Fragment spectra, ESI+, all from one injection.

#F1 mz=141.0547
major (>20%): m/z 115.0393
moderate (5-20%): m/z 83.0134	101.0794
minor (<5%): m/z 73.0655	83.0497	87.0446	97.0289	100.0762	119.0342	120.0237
Ion C7H9O3+, likely [M+H]+ of C7H8O3; structure open. (p = 0.72). It comes off at 8.3 min.
Annotated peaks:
  83.0134 C4H3O2+
  97.0289 C5H5O2+
  115.0393 C5H7O3+

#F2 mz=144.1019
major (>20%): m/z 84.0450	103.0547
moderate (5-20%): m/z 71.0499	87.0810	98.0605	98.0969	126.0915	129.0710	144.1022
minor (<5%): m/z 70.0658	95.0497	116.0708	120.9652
The ion is C7H14NO2+. (p = 0.97). It comes off at 11.5 min.
Annotated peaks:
  71.0499 C4H7O+
  84.0450 C4H6NO+
  87.0810 C5H11O+
  98.0605 C5H8NO+
  98.0969 C6H12N+
  116.0708 C5H10NO2+
  126.0915 C7H12NO+
  144.1022 C7H14NO2+ (precursor)

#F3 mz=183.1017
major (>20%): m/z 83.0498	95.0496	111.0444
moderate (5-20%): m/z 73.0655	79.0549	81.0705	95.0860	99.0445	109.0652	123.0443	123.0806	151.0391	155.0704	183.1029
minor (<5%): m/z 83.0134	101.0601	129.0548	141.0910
The ion is C10H15O3+. (p = 1.00). It comes off at 9.4 min.
Annotated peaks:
  73.0655 C4H9O+
  79.0549 C6H7+
  81.0705 C6H9+
  83.0498 C5H7O+
  95.0496 C6H7O+
  95.0860 C7H11+
  99.0445 C5H7O2+
  101.0601 C5H9O2+
  109.0652 C7H9O+
  111.0444 C6H7O2+
  123.0443 C7H7O2+
  123.0806 C8H11O+
  141.0910 C8H13O2+
  155.0704 C8H11O3+
  183.1029 C10H15O3+ (precursor)

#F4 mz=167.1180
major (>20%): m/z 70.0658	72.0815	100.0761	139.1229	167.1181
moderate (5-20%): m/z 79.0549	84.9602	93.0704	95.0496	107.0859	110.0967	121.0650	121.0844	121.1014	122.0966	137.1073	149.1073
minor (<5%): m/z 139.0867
The ion is C9H15N2O+. (p = 1.00). It comes off at 8.8 min.
Annotated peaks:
  70.0658 C4H8N+
  72.0815 C4H10N+
  79.0549 C6H7+
  93.0704 C7H9+
  95.0496 C6H7O+
  100.0761 C5H10NO+
  107.0859 C8H11+
  110.0967 C7H12N+
  121.0650 C8H9O+
  122.0966 C8H12N+
  137.1073 C8H13N2+
  139.1229 C8H15N2+
  149.1073 C9H13N2+
  167.1181 C9H15N2O+ (precursor)

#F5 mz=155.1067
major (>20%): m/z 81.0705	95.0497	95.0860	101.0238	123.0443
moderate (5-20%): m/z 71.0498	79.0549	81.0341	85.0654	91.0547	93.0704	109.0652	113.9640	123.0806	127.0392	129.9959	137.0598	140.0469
The ion is C9H15O2+. (p = 0.99). It comes off at 8.7 min.
Annotated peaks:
  71.0498 C4H7O+
  79.0549 C6H7+
  81.0341 C5H5O+
  81.0705 C6H9+
  85.0654 C5H9O+
  91.0547 C7H7+
  93.0704 C7H9+
  95.0497 C6H7O+
  95.0860 C7H11+
  109.0652 C7H9O+
  123.0806 C8H11O+

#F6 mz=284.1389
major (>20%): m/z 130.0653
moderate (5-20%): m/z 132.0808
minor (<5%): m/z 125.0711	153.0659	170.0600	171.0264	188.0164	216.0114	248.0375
[M+H]+ of cyclo(L-Trp-L-Pro) (C16H17N3O2); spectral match. O=C1NC(Cc2c[nH]c3ccccc23)C(=O)N2CCCC12. Compound class: Carboxylic acids and derivatives. It comes off at 8.8 min.
Annotated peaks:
  125.0711 C6H9N2O+
  130.0653 C9H8N+ indolylmethyl (quinolinium)
  132.0808 C9H10N+ from *Cc1c[nH]c2ccccc12
  153.0659 C7H9N2O2+ from *C1NC(=O)C2CCCN2C1=O
  170.0600 C11H8NO+

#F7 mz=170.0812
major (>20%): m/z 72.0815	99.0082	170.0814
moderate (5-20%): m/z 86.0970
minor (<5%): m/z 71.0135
The ion is C8H12NO3+. (p = 1.00). It comes off at 10.4 min.
Annotated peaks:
  71.0135 C3H3O2+
  72.0815 C4H10N+
  86.0970 C5H12N+
  99.0082 C4H3O3+
  170.0814 C8H12NO3+ (precursor)

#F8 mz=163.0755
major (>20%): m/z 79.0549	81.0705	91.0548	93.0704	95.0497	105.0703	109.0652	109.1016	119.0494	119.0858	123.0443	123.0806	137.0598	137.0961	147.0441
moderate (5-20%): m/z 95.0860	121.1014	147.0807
The ion is C10H11O2+. (p = 1.00). It comes off at 9.0 min.
Annotated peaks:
  79.0549 C6H7+
  81.0705 C6H9+
  91.0548 C7H7+
  93.0704 C7H9+
  95.0497 C6H7O+
  105.0703 C8H9+
  109.0652 C7H9O+
  119.0494 C8H7O+
  119.0858 C9H11+
  123.0443 C7H7O2+
  137.0598 C8H9O2+
  147.0441 C9H7O2+

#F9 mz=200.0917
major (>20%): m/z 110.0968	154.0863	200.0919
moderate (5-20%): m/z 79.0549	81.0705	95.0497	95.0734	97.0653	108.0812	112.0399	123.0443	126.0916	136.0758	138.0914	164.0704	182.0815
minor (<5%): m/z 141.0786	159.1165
The ion is C9H14NO4+. (p = 1.00). It comes off at 11.6 min.
Annotated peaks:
  79.0549 C6H7+
  81.0705 C6H9+
  95.0497 C6H7O+
  97.0653 C6H9O+
  108.0812 C7H10N+
  110.0968 C7H12N+
  112.0399 C5H6NO2+
  123.0443 C7H7O2+
  126.0916 C7H12NO+
  136.0758 C8H10NO+
  138.0914 C8H12NO+
  154.0863 C8H12NO2+
  164.0704 C9H10NO2+
  182.0815 C9H12NO3+
  200.0919 C9H14NO4+ (precursor)

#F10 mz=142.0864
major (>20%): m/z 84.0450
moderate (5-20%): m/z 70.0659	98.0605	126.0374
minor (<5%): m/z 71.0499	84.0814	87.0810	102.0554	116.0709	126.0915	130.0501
The ion is C7H12NO2+. (p = 1.00). It comes off at 8.4 min.
Annotated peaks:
  70.0659 C4H8N+
  84.0450 C4H6NO+
  98.0605 C5H8NO+
  116.0709 C5H10NO2+

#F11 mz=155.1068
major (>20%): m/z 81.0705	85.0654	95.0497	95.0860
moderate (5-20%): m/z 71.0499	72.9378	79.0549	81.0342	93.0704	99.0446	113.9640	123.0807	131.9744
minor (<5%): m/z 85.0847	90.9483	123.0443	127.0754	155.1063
The ion is C9H15O2+. (p = 1.00). It comes off at 9.5 min.
Annotated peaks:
  71.0499 C4H7O+
  79.0549 C6H7+
  81.0342 C5H5O+
  81.0705 C6H9+
  85.0654 C5H9O+
  93.0704 C7H9+
  95.0497 C6H7O+
  95.0860 C7H11+
  99.0446 C5H7O2+
  123.0807 C8H11O+
  127.0754 C7H11O2+
  155.1063 C9H15O2+ (precursor)

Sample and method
Species named by the depositors: Streptomyces
Instrument: Q Exactive
Genotype: wild type
Extract: methanol
Title: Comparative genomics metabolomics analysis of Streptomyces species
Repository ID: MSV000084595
